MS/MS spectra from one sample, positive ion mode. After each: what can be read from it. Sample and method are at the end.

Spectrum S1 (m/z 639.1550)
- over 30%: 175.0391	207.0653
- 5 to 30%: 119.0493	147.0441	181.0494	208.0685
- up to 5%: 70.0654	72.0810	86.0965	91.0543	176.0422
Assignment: Ion formula C28H31O17+; adduct and structure open. Class: Organooxygen compounds. Confidence 0.99. tR 159 s.
Peak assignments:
- 119.0493 C8H7O+
- 147.0441 C9H7O2+
- 175.0391 C10H7O3+
- 181.0494 C9H9O4+
- 207.0653 C11H11O4+

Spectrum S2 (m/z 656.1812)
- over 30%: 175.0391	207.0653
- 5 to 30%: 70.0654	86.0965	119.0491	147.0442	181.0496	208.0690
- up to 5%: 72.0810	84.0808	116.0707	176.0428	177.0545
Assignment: Ion formula C28H34NO17+; adduct and structure open. Class: Organooxygen compounds. Confidence 0.96. tR 160 s.
Peak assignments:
- 119.0491 C8H7O+
- 147.0442 C9H7O2+
- 175.0391 C10H7O3+
- 181.0496 C9H9O4+
- 207.0653 C11H11O4+

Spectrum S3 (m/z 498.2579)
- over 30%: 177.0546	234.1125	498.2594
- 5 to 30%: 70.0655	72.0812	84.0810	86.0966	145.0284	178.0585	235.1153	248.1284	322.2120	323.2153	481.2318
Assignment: Ion formula C27H36N3O6+; adduct and structure open. Class: Phenols. Confidence 1.00. tR 161 s.
Peak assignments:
- 70.0655 C4H8N+
- 72.0812 C4H10N+
- 84.0810 C5H10N+
- 86.0966 C5H12N+
- 145.0284 C9H5O2+
- 177.0546 C10H9O3+
- 234.1125 C13H16NO3+
- 248.1284 C14H18NO3+
- 322.2120 C17H28N3O3+ loss of C10H8O3
- 481.2318 C27H33N2O6+ loss of NH3
- 498.2594 precursor

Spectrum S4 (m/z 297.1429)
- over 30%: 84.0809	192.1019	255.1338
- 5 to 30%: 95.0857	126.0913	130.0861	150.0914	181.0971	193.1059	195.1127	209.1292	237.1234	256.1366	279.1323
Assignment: Ion C14H21N2O5+, likely [M+H]+ of C14H20N2O5; structure open. Confidence 0.91. tR 163 s.
Peak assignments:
- 84.0809 C5H10N+
- 95.0857 C7H11+
- 126.0913 C7H12NO+ loss of C7H9NO4
- 130.0861 C6H12NO2+ loss of C8H9NO3
- 150.0914 C9H12NO+ loss of C5H9NO4
- 181.0971 C9H13N2O2+ loss of C5H8O3
- 192.1019 C11H14NO2+ loss of C3H7NO3
- 195.1127 C10H15N2O2+ loss of C4H6O3
- 209.1292 C11H17N2O2+ loss of C3H4O3
- 237.1234 C12H17N2O3+ loss of C2H4O2
- 255.1338 C12H19N2O4+ loss of C2H2O

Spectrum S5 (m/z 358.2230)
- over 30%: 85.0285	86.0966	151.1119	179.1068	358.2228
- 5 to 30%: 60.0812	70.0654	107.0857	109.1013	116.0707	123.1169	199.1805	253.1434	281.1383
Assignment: Lipid: CAR 11:2;O2 (C18H31NO6, [M+H]+). Only the carbons, unsaturation and extra oxygens of the chain are known. tR 164 s.
Peak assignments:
- 60.0812 C3H10N+
- 70.0654 C4H8N+
- 85.0285 C4H5O2+
- 86.0966 C5H12N+
- 107.0857 C8H11+
- 109.1013 C8H13+
- 116.0707 C5H10NO2+
- 123.1169 C9H15+
- 151.1119 C10H15O+
- 179.1068 C11H15O2+ loss of C7H17NO4
- 253.1434 C14H21O4+ loss of C4H11NO2
- 281.1383 C15H21O5+ loss of C3H11NO
- 358.2228 precursor

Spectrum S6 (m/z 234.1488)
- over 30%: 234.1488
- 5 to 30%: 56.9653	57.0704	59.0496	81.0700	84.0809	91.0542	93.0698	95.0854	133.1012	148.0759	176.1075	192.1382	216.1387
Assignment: Ion formula C14H20NO2+; adduct and structure open. Confidence 0.95. tR 168 s.
Peak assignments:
- 57.0704 C4H9+ loss of C10H11NO2
- 59.0496 C3H7O+ loss of C11H13NO
- 81.0700 C6H9+ loss of C8H11NO2
- 84.0809 C5H10N+ loss of C9H10O2
- 91.0542 C7H7+ loss of C7H13NO2
- 93.0698 C7H9+ loss of C7H11NO2
- 95.0854 C7H11+ loss of C7H9NO2
- 133.1012 C10H13+ loss of C4H7NO2
- 148.0759 C9H10NO+ loss of C5H10O
- 176.1075 C11H14NO+ loss of C3H6O
- 192.1382 C12H18NO+ loss of C2H2O
- 216.1387 C14H18NO+ loss of H2O
- 234.1488 precursor

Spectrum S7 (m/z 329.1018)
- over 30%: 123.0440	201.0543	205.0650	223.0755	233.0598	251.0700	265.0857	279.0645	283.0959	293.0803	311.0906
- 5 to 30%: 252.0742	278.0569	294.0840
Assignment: Ion C18H17O6+, likely [M+H]+ of C18H16O6; structure open. Confidence 0.96. tR 169 s.
Ranked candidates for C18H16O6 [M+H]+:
- COc1cc(C=C2CC(c3ccc(O)c(O)c3)OC2=O)ccc1O: 18%
- COc1c(O)ccc(C=CC(=O)O)c1C=Cc1ccc(O)c(O)c1: 4%
- none of these: 78%
Peak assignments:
- 123.0440 C7H7O2+
- 201.0543 C12H9O3+ loss of C6H8O3
- 205.0650 C15H9O+ loss of C3H8O5
- 223.0755 C15H11O2+ loss of C3H6O4
- 233.0598 C16H9O2+ loss of C2H8O4
- 251.0700 C16H11O3+ loss of C2H6O3
- 265.0857 C17H13O3+ loss of CH2O2 + H2O
- 278.0569 C17H10O4+•
- 279.0645 C17H11O4+ loss of CH6O2
- 283.0959 C17H15O4+ loss of CH2O2
- 293.0803 C18H13O4+ loss of 2 H2O
- 311.0906 C18H15O5+ loss of H2O

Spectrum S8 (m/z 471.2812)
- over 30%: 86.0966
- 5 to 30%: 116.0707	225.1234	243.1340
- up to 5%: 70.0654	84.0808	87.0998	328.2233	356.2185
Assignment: Ion C22H39N4O7+, likely [M+H]+ of C22H38N4O7; structure open. Confidence 0.97. tR 171 s.
Peak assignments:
- 86.0966 C5H12N+
- 116.0707 C5H10NO2+
- 225.1234 C11H17N2O3+
- 243.1340 C11H19N2O4+
- 356.2185 C17H30N3O5+ loss of C5H9NO2

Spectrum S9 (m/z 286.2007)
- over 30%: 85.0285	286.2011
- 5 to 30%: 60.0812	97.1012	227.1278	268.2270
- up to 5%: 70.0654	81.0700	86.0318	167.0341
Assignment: Fragments are those of a acylcarnitine. Mass fits CAR 8:1, C15H27NO4, as [M+H]+. tR 173 s.
Peak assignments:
- 60.0812 C3H10N+
- 85.0285 C4H5O2+
- 97.1012 C7H13+ loss of C8H15NO4
- 227.1278 C12H19O4+ loss of C3H9N
- 286.2011 precursor

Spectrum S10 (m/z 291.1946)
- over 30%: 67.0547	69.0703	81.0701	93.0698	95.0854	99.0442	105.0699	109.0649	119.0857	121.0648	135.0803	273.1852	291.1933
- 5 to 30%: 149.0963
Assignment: Not annotated. tR 177 s.

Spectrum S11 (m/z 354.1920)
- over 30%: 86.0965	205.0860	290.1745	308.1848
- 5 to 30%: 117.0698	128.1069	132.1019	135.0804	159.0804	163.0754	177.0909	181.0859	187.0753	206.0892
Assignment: Ion C18H28NO6+, likely [M+H]+ of C18H27NO6; structure open. Class: Carboxylic acids and derivatives. Confidence 0.95. tR 180 s.
Ranked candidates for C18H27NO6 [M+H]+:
- CCC(C)C(NC(=O)CC1CCC(=O)C1CC=CCC(=O)O)C(=O)O: 48%
- none of these: 52%
Peak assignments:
- 86.0965 C5H12N+
- 117.0698 C9H9+
- 128.1069 C7H14NO+
- 132.1019 C6H14NO2+
- 135.0804 C9H11O+
- 159.0804 C11H11O+ loss of C7H17NO5
- 163.0754 C10H11O2+ loss of C8H17NO4
- 177.0909 C11H13O2+ loss of C7H15NO4
- 181.0859 C10H13O3+ loss of C8H15NO3
- 187.0753 C12H11O2+ loss of C6H17NO4
- 205.0860 C12H13O3+ loss of C6H15NO3
- 290.1745 C17H24NO3+ loss of CH2O2 + H2O
- 308.1848 C17H26NO4+ loss of CH2O2

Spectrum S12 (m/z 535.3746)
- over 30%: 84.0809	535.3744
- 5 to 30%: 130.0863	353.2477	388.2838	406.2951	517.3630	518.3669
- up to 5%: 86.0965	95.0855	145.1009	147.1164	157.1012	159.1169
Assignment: Formula only (level 4): ion C30H51N2O6+; adduct uncertain. tR 182 s.
Peak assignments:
- 84.0809 C5H10N+
- 86.0965 C5H12N+
- 95.0855 C7H11+
- 130.0863 C6H12NO2+
- 145.1009 C11H13+
- 147.1164 C11H15+
- 157.1012 C12H13+
- 159.1169 C12H15+
- 388.2838 C24H38NO3+ loss of C6H13NO3
- 406.2951 C24H40NO4+ loss of C6H11NO2
- 517.3630 C30H49N2O5+ loss of H2O
- 535.3744 precursor

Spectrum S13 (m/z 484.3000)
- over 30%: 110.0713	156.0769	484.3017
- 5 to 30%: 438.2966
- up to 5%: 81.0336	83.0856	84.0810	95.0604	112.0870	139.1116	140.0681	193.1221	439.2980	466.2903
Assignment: Ion C24H42N3O7+, likely [M+H]+ of C24H41N3O7; structure open. Class: Carboxylic acids and derivatives. Confidence 0.78. tR 185 s.
Ranked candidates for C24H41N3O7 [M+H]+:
- CC(CCCCCCCCCC(=O)NC(Cc1cnc[nH]1)C(=O)O)OC1OC(C)C(O)CC1O (in silico): 11%
- none of these: 89%
Peak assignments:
- 81.0336 C5H5O+
- 83.0856 C6H11+
- 84.0810 C5H10N+
- 95.0604 C5H7N2+
- 110.0713 C5H8N3+
- 112.0870 C5H10N3+
- 139.1116 C9H15O+
- 156.0769 C6H10N3O2+
- 193.1221 C12H17O2+
- 438.2966 C23H40N3O5+ loss of CH2O2
- 466.2903 C24H40N3O6+ loss of H2O
- 484.3017 precursor

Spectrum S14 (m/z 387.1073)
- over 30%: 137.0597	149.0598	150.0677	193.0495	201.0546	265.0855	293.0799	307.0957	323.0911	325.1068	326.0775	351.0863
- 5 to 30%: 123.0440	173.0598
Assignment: Level 4: C20H19O8+. tR 195 s.
Peak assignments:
- 123.0440 C7H7O2+
- 137.0597 C8H9O2+
- 149.0598 C9H9O2+
- 150.0677 C9H10O2+•
- 173.0598 C11H9O2+
- 193.0495 C10H9O4+ loss of C10H10O4
- 201.0546 C12H9O3+ loss of C8H10O5
- 265.0855 C17H13O3+ loss of C3H6O5
- 293.0799 C18H13O4+ loss of C2H6O4
- 307.0957 C19H15O4+ loss of CH4O4
- 323.0911 C19H15O5+ loss of CH2O2 + H2O
- 325.1068 C19H17O5+ loss of CH2O3
- 326.0775 C18H14O6+•
- 351.0863 C20H15O6+ loss of 2 H2O

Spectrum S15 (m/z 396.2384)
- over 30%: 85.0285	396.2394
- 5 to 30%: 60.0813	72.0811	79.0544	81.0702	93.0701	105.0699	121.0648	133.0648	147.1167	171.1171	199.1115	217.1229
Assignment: acylcarnitine; CAR 14:4;O2; C21H33NO6; [M+H]+. The places of the oxygens and of any double bond are not determined. tR 196 s.
Peak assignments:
- 60.0813 C3H10N+
- 72.0811 C4H10N+
- 79.0544 C6H7+
- 81.0702 C6H9+
- 85.0285 C4H5O2+
- 93.0701 C7H9+
- 105.0699 C8H9+
- 121.0648 C8H9O+
- 133.0648 C9H9O+
- 147.1167 C11H15+
- 171.1171 C13H15+
- 199.1115 C14H15O+ loss of C7H19NO5
- 217.1229 C14H17O2+ loss of C7H17NO4
- 396.2394 precursor

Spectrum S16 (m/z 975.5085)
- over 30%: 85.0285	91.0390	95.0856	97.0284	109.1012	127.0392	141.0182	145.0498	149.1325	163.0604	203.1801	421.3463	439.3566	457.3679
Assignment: Ion formula C48H79O20+; adduct and structure open. Confidence 1.00. tR 197 s.
Peak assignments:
- 85.0285 C4H5O2+
- 91.0390 C3H7O3+
- 95.0856 C7H11+
- 97.0284 C5H5O2+
- 109.1012 C8H13+
- 127.0392 C6H7O3+
- 141.0182 C6H5O4+
- 145.0498 C6H9O4+
- 149.1325 C11H17+
- 163.0604 C6H11O5+
- 203.1801 C15H23+
- 421.3463 C30H45O+
- 439.3566 C30H47O2+
- 457.3679 C30H49O3+

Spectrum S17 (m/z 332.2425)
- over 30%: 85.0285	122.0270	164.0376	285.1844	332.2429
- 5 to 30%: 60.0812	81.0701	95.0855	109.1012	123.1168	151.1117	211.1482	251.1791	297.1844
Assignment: Fragments are those of a acylcarnitine. Mass fits CAR 10:0;O, C17H33NO5, as [M+H]+. tR 199 s.
Peak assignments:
- 60.0812 C3H10N+
- 81.0701 C6H9+
- 85.0285 C4H5O2+
- 95.0855 C7H11+
- 109.1012 C8H13+
- 123.1168 C9H15+
- 151.1117 C10H15O+ loss of C7H19NO4
- 332.2429 precursor

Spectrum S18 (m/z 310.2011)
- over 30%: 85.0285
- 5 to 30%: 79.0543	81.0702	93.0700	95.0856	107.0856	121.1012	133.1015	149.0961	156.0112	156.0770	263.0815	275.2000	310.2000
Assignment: Lipid: CAR 10:3 (C17H27NO4, [M+H]+). The chain is known only by its carbons and double bonds. tR 200 s.
Peak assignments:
- 79.0543 C6H7+
- 81.0702 C6H9+
- 85.0285 C4H5O2+
- 93.0700 C7H9+
- 95.0856 C7H11+
- 107.0856 C8H11+
- 121.1012 C9H13+ loss of C8H15NO4
- 133.1015 C10H13+ loss of C7H15NO4
- 149.0961 C10H13O+ loss of C7H15NO3
- 310.2000 precursor

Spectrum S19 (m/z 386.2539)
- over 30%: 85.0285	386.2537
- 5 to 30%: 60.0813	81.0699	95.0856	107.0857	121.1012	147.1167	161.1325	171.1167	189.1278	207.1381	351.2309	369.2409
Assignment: Fragments are those of a acylcarnitine. Mass fits CAR 13:2;O2, C20H35NO6, as [M+H]+. tR 200 s.
Peak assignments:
- 60.0813 C3H10N+
- 81.0699 C6H9+
- 85.0285 C4H5O2+
- 95.0856 C7H11+
- 107.0857 C8H11+
- 121.1012 C9H13+
- 147.1167 C11H15+
- 161.1325 C12H17+
- 171.1167 C13H15+
- 189.1278 C13H17O+ loss of C7H19NO5
- 207.1381 C13H19O2+ loss of C7H17NO4
- 386.2537 precursor

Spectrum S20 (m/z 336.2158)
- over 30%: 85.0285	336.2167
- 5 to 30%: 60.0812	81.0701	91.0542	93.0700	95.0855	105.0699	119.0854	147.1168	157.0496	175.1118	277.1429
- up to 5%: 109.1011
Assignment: Ion formula C19H30NO4+; adduct and structure open. Class: Fatty Acyls. Confidence 1.00. tR 203 s.
Peak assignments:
- 60.0812 C3H10N+
- 81.0701 C6H9+
- 85.0285 C4H5O2+
- 91.0542 C7H7+
- 93.0700 C7H9+
- 95.0855 C7H11+
- 105.0699 C8H9+
- 109.1011 C8H13+
- 119.0854 C9H11+
- 147.1168 C11H15+ loss of C8H15NO4
- 157.0496 C7H9O4+ loss of C12H21N
- 175.1118 C12H15O+ loss of C7H15NO3
- 277.1429 C16H21O4+ loss of C3H9N
- 336.2167 precursor

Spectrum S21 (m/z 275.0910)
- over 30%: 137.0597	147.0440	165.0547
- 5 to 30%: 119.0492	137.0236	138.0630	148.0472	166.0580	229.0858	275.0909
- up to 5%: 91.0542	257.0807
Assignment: Ion C15H15O5+, likely [M+H]+ of C15H14O5; structure open. Class: Stilbenes. Confidence 0.98. tR 204 s.
Ranked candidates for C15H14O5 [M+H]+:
- 1,2-bis(3,4-dihydroxyphenyl)propan-1-one, CC(C(=O)c1ccc(O)c(O)c1)c1ccc(O)c(O)c1: 18%
- none of these: 82%
Peak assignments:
- 119.0492 C8H7O+ loss of C7H8O4
- 137.0236 C7H5O3+ loss of C8H10O2
- 137.0597 C8H9O2+ loss of C7H6O3
- 147.0440 C9H7O2+ loss of C6H8O3
- 165.0547 C9H9O3+ loss of C6H6O2
- 229.0858 C14H13O3+ loss of CH2O2
- 275.0909 precursor

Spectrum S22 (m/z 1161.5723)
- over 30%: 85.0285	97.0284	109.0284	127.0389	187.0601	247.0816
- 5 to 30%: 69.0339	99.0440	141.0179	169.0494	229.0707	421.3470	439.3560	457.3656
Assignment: Ion formula C56H89O25+; adduct and structure open. Confidence 0.98. tR 209 s.
Peak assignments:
- 69.0339 C4H5O+
- 85.0285 C4H5O2+
- 97.0284 C5H5O2+
- 99.0440 C5H7O2+
- 109.0284 C6H5O2+
- 127.0389 C6H7O3+
- 141.0179 C6H5O4+
- 169.0494 C8H9O4+
- 187.0601 C8H11O5+
- 229.0707 C10H13O6+
- 247.0816 C10H15O7+
- 421.3470 C30H45O+
- 439.3560 C30H47O2+
- 457.3656 C30H49O3+

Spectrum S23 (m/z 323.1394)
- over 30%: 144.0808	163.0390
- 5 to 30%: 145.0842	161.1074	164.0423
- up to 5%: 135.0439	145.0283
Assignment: Ion C19H19N2O3+, likely [M+H]+ of C19H18N2O3; structure open. Class: Indoles and derivatives. Confidence 1.00. tR 210 s.
Ranked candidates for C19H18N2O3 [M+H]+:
- O=C(C=Cc1ccc(O)c(O)c1)NCCc1c[nH]c2ccccc12: 24%
- O=C(C=Cc1ccc(O)c(O)c1)NCCc1cc2ccccc2[nH]1: 8%
- none of these: 68%
Peak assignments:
- 144.0808 C10H10N+ loss of C9H9NO3
- 145.0283 C9H5O2+ loss of C10H14N2O
- 161.1074 C10H13N2+ loss of C9H6O3
- 163.0390 C9H7O3+ loss of C10H12N2

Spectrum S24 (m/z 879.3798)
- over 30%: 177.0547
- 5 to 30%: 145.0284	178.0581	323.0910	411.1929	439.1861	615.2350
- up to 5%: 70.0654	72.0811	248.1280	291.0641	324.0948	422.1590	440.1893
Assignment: Unknown. tR 211 s.

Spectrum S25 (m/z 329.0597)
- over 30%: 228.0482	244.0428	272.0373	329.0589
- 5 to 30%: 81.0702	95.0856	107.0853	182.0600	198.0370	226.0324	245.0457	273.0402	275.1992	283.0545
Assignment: Ion C16H13N2O4S+, likely [M+H]+ of C16H12N2O4S; structure open. Confidence 0.99. tR 216 s.
Peak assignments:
- 182.0600 C12H8NO+ loss of C4H5NO3S
- 198.0370 C12H8NS+ loss of C4H5NO4
- 226.0324 C13H8NOS+ loss of C3H5NO3
- 228.0482 C13H10NOS+ loss of C3H3NO3
- 244.0428 C13H10NO2S+ loss of C3H3NO2
- 272.0373 C14H10NO3S+ loss of C2H3NO
- 283.0545 C15H11N2O2S+ loss of CH2O2
- 329.0589 precursor

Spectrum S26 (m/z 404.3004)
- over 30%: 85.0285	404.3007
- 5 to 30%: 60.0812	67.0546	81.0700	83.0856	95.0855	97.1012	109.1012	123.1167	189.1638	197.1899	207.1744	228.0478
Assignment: Lipid: CAR 14:0;O2 (C21H41NO6, [M+H]+). The places of the oxygens and of any double bond are not determined. tR 217 s.
Peak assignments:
- 60.0812 C3H10N+
- 67.0546 C5H7+
- 81.0700 C6H9+
- 83.0856 C6H11+
- 85.0285 C4H5O2+
- 95.0855 C7H11+
- 97.1012 C7H13+
- 109.1012 C8H13+
- 123.1167 C9H15+
- 189.1638 C14H21+
- 197.1899 C13H25O+
- 207.1744 C14H23O+ loss of C7H19NO5
- 404.3007 precursor

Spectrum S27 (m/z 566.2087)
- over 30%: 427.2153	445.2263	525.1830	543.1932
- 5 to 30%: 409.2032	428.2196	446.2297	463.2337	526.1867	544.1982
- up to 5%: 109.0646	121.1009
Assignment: Not annotated. tR 217 s.

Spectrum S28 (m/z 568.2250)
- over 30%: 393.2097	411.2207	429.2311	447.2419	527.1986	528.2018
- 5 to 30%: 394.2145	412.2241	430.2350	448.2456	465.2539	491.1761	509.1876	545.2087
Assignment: Not annotated. tR 219 s.

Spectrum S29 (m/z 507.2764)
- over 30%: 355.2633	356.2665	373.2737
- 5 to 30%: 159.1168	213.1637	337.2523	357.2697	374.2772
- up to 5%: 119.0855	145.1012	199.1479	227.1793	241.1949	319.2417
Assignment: No annotation. tR 220 s.

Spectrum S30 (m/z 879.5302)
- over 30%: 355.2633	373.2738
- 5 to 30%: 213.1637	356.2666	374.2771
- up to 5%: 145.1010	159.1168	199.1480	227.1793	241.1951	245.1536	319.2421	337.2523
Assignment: Not annotated. tR 221 s.

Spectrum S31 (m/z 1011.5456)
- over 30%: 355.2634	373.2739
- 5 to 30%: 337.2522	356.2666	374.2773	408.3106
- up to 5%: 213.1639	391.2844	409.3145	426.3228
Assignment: No confident match or formula. tR 221 s.

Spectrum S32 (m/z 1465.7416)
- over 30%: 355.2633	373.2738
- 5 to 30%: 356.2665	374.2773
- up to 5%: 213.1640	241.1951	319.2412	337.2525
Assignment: No annotation. tR 222 s.

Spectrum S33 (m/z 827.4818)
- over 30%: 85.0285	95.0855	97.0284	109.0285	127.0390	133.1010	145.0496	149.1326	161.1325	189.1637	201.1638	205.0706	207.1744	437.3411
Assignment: Ion C43H71O15+, likely [M+H]+ of C43H70O15; structure open. Confidence 0.92. tR 227 s.
Peak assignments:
- 85.0285 C4H5O2+
- 95.0855 C7H11+
- 97.0284 C5H5O2+
- 109.0285 C6H5O2+
- 127.0390 C6H7O3+
- 133.1010 C10H13+
- 145.0496 C6H9O4+
- 149.1326 C11H17+
- 161.1325 C12H17+
- 189.1637 C14H21+
- 201.1638 C15H21+
- 205.0706 C8H13O6+
- 207.1744 C14H23O+
- 437.3411 C30H45O2+

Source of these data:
Species: Mus musculus
Acquired on: Q Exactive
Preparation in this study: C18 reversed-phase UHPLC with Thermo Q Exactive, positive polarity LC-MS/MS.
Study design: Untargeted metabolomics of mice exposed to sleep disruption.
Strain: C57BL/6N
Method: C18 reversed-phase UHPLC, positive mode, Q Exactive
Treatment: sleep disruption (group not specified)
Title: ONR MouseStudy
